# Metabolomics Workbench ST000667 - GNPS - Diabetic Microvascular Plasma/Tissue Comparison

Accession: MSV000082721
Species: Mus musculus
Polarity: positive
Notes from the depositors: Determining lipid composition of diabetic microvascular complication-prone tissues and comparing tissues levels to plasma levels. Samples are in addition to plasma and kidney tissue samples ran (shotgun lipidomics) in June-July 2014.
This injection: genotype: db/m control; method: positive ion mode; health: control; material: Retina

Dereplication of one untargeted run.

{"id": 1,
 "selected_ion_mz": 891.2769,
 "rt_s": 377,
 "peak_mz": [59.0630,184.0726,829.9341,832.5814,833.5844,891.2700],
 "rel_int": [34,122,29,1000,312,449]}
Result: Unassigned.

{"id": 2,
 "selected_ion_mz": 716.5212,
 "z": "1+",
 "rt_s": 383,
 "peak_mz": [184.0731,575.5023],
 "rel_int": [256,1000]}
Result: Ion formula C39H75NO8P+; adduct and structure open. Class: Glycerophospholipids.
Assigned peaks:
- 184.0731 C5H15NO4P+
- 575.5023 C37H67O4+

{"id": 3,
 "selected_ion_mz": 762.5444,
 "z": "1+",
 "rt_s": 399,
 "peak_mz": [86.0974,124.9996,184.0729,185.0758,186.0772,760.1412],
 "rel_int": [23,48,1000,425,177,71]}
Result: ether phosphatidylcholine; PC O-36:7; C44H76NO7P; [M+H]+. Only the total of carbons and double bonds is known.
Assigned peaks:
- 124.9996 C2H6O4P+
- 184.0729 C5H15NO4P+

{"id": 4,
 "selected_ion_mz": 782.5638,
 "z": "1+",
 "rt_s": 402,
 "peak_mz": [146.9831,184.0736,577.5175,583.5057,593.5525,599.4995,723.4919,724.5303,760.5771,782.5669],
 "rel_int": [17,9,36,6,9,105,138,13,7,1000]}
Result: Lipid PC 34:1 (C42H82NO8P, [M+Na]+); chains and positions are not fixed.
Assigned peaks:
- 593.5525 C38H73O4+
- 599.4995 C37H68NaO4+
- 723.4919 C39H73NaO8P+ loss of C3H9N
- 782.5669 C42H82NNaO8P+ precursor

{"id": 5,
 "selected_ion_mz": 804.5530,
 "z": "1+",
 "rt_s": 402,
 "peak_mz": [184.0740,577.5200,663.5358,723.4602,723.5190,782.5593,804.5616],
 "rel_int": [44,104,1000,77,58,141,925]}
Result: PE 41:7, C46H78NO8P, [M+H]+; phosphatidylethanolamine by its class-specific fragments. Sum composition; the individual chains are not resolved.
Assigned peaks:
- 577.5200 C37H69O4+
- 663.5358 C44H71O4+
- 804.5616 C46H79NO8P+ precursor

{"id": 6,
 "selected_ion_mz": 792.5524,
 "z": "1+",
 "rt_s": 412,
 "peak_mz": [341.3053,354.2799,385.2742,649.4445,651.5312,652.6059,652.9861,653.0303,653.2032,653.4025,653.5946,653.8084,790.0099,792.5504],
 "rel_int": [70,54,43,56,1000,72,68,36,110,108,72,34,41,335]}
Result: Lipid: PE 40:6 (C45H78NO8P, [M+H]+).
Assigned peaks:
- 341.3053 C21H41O3+
- 354.2799 C24H36NO+
- 385.2742 C25H37O3+
- 652.6059 C44H78NO2+
- 653.4025 C35H60NO8P+•
- 792.5504 C45H79NO8P+ precursor

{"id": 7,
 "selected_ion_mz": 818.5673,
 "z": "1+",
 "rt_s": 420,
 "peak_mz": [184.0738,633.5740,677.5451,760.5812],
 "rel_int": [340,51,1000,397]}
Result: Ion formula C47H81NO8P+; adduct and structure open. Class: Glycerophospholipids.
Assigned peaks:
- 184.0738 C5H15NO4P+

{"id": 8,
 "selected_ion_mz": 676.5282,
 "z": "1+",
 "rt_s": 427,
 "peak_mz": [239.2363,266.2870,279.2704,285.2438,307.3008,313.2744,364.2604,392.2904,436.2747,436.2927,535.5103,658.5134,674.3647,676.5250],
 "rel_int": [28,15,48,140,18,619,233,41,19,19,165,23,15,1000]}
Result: Level 3: C37H74NO7P | [M+H]+ | PE O-32:1 or isomer. Compound class: ether phosphatidylethanolamine.
Assigned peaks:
- 239.2363 C16H31O+
- 285.2438 C17H33O3+
- 313.2744 C19H37O3+
- 364.2604 C18H39NO4P+
- 676.5250 C37H75NO7P+ precursor

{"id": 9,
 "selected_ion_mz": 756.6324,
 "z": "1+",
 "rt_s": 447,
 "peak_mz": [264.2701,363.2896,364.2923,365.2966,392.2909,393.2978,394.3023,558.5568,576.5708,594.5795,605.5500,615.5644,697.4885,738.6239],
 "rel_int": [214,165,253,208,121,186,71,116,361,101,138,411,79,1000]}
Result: Lipid HexCer 38:1;O2 (C44H85NO8, [M+H]+); chains and positions are not fixed.
Assigned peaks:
- 264.2701 C18H34N+
- 363.2896 C23H39O3+
- 392.2909 C24H40O4+•
- 576.5708 C38H74NO2+
- 594.5795 C38H76NO3+
- 605.5500 C39H73O4+
- 738.6239 C44H84NO7+ loss of H2O

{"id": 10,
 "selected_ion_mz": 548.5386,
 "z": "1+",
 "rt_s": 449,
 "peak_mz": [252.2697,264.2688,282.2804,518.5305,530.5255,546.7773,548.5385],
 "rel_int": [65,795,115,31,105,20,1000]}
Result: Ion formula C36H70NO2+; adduct and structure open. Class: Sphingolipids.
Assigned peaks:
- 252.2697 C17H34N+
- 264.2688 C18H34N+
- 282.2804 C18H36NO+
- 548.5385 C36H70NO2+ precursor

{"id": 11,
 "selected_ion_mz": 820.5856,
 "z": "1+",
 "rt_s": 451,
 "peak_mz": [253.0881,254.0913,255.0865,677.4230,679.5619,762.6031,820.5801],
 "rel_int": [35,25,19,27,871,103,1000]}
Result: Lipid: PE 42:6 (C47H82NO8P, [M+H]+). Only the total of carbons and double bonds is known.

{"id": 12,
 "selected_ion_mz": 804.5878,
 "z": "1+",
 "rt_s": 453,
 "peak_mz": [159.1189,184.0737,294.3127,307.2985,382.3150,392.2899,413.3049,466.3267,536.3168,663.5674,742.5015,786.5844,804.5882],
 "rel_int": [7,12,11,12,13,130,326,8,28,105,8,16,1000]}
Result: Ion formula C47H83NO7P+; adduct and structure open. Class: Glycerophospholipids.
Assigned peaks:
- 536.3168 C29H47NO6P+
- 786.5844 C47H81NO6P+ loss of H2O
- 804.5882 C47H83NO7P+ precursor

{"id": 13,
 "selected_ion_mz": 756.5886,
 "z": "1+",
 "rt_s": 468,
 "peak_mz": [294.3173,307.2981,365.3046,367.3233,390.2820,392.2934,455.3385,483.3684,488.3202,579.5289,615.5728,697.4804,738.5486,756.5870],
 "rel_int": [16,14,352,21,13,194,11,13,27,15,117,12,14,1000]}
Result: Lipid PE O-38:3 (C43H82NO7P, [M+H]+); chains and positions are not fixed.
Assigned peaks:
- 294.3173 C20H40N+
- 307.2981 C21H39O+
- 365.3046 C23H41O3+
- 615.5728 C41H75O3+
- 756.5870 C43H83NO7P+ precursor

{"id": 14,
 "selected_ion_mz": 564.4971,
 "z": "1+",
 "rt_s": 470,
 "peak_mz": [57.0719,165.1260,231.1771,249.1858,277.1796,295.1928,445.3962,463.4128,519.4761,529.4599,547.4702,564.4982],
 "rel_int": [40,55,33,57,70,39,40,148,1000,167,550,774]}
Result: Best ion formula, uncertain: C35H66NO4+.
Assigned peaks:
- 249.1858 C16H25O2+
- 277.1796 C17H25O3+
- 463.4128 C30H55O3+
- 519.4761 C34H63O3+ loss of CH3NO
- 529.4599 C35H61O3+ loss of H2O + NH3
- 547.4702 C35H63O4+ loss of NH3
- 564.4982 C35H66NO4+ precursor

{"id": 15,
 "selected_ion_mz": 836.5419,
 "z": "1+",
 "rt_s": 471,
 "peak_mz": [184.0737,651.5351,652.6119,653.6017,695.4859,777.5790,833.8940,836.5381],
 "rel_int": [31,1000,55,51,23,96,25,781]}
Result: Fragments are those of a phosphatidylserine. Mass fits PS 40:6, C46H78NO10P, as [M+H]+. Sum composition; the individual chains are not resolved.

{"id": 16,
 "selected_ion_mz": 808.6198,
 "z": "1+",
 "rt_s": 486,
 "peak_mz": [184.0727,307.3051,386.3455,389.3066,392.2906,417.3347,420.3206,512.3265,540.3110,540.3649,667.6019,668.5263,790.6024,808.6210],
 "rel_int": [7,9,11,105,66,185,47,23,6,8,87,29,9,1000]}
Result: C47H87NO7P+; most likely C47H86NO7P as [M+H]+. No structure assigned. Class: Glycerophospholipids.
Assigned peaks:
- 389.3066 C25H41O3+
- 392.2906 C20H43NO4P+
- 417.3347 C27H45O3+
- 512.3265 C28H49O6P+•
- 667.6019 C45H79O3+
- 808.6210 C47H87NO7P+ precursor

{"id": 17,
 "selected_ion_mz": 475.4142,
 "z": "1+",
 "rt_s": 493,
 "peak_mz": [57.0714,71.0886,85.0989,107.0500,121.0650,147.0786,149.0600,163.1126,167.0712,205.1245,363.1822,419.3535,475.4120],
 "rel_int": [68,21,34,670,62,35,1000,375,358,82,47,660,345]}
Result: Ion formula C31H55O3+; adduct and structure open. Class: Fatty Acyls.
Assigned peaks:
- 107.0500 C7H7O+
- 121.0650 C8H9O+
- 149.0600 C9H9O2+
- 163.1126 C11H15O+
- 167.0712 C9H11O3+
- 419.3535 C27H47O3+ loss of C4H8
- 475.4120 C31H55O3+ precursor

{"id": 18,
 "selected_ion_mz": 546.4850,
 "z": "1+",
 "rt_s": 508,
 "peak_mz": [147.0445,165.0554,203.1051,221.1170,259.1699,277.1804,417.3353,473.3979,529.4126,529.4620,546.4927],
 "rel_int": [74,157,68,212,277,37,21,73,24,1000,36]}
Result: Ion formula C35H64NO3+; adduct and structure open.
Assigned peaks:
- 147.0445 C9H7O2+
- 165.0554 C9H9O3+
- 221.1170 C13H17O3+
- 259.1699 C17H23O2+
- 473.3979 C31H53O3+ loss of C4H11N
- 529.4620 C35H61O3+ loss of NH3
- 546.4927 C35H64NO3+ precursor

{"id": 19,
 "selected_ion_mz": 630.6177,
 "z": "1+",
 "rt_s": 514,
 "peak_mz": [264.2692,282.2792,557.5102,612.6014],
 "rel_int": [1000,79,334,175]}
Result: Ion formula C42H80NO2+; adduct and structure open. Class: Sphingolipids.
Assigned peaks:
- 264.2692 C18H34N+
- 282.2792 C18H36NO+

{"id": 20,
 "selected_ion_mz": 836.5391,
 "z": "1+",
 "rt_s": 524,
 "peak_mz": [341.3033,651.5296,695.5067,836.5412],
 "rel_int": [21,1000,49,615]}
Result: Ion formula C46H79NO10P+; adduct and structure open. Class: Glycerophospholipids.

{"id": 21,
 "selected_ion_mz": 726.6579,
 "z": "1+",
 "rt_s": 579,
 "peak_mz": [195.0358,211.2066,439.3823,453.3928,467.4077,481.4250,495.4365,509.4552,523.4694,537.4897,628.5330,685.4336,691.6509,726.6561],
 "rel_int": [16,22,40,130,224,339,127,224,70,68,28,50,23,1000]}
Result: Level 3: TG 41:0 | C44H84O6 | [M+NH4]+.
Assigned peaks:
- 211.2066 C14H27O+
- 453.3928 C28H53O4+
- 467.4077 C29H55O4+
- 481.4250 C30H57O4+
- 509.4552 C32H61O4+
- 523.4694 C33H63O4+
- 537.4897 C34H65O4+
- 726.6561 C44H88NO6+ precursor

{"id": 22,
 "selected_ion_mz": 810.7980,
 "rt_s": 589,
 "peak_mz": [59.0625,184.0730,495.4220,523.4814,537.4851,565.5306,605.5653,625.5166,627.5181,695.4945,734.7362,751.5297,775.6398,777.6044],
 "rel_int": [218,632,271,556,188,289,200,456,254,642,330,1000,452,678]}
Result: Not annotated.

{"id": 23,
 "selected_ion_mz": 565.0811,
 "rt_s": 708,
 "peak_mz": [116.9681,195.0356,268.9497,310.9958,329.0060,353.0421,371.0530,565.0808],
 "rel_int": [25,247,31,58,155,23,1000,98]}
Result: Unknown.

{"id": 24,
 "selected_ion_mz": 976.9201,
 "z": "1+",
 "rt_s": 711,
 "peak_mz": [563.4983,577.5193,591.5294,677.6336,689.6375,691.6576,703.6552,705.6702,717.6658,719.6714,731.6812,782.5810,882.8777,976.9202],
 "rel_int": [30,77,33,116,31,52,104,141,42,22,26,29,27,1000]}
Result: Level 4: C62H122NO6+.
Assigned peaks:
- 577.5193 C37H69O4+
- 691.6576 C45H87O4+
- 717.6658 C46H87NO4+•
- 731.6812 C47H89NO4+•
- 882.8777 C60H114O3+•
- 976.9202 C62H122NO6+ precursor
